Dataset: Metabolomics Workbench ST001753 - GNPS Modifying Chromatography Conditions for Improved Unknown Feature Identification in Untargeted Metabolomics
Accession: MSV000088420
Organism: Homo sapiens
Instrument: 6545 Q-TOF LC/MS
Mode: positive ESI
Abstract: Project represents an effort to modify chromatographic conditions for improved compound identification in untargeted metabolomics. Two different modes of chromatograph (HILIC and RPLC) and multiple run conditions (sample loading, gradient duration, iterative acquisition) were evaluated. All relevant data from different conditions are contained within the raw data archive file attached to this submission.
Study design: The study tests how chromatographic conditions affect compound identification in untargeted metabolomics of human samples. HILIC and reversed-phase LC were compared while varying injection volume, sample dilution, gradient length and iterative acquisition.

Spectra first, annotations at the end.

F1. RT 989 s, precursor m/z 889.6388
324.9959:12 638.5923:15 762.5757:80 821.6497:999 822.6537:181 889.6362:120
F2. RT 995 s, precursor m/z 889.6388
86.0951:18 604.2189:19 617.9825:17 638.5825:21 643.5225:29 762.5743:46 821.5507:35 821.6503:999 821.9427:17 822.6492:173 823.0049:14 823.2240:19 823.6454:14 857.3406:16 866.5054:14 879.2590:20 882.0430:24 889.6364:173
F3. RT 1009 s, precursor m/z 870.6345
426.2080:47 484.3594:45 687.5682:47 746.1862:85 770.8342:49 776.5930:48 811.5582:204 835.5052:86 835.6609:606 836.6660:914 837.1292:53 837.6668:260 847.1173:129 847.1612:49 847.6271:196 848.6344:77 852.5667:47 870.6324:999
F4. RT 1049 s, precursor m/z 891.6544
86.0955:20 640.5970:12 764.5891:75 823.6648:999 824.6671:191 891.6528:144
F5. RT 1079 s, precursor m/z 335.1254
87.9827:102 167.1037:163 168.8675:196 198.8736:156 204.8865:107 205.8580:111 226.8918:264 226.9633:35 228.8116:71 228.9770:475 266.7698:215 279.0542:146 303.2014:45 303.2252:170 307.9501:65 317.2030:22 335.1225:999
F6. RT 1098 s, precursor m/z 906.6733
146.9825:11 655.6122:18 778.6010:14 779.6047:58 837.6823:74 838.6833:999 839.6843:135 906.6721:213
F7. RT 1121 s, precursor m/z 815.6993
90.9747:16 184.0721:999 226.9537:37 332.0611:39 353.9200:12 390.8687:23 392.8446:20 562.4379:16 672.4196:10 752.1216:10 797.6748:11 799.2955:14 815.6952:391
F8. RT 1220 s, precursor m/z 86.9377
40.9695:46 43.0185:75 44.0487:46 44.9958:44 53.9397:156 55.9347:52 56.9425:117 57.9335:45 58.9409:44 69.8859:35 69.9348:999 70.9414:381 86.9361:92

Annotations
F1 (889.6388): Not annotated.
F2 (889.6388): Not annotated.
F3 (870.6345): Unassigned.
F4 (891.6544): Not annotated.
F5 (335.1254): No annotation.
F6 (906.6733): No confident match or formula.
F7 (815.6993): Lipid: SM 42:1;O2 (C47H95N2O6P, [M+H]+).
Peak formulas, by exact mass: 815.6952 C47H96N2O6P+ (precursor) | 184.0721 C5H15NO4P+
F8 (86.9377): No annotation.
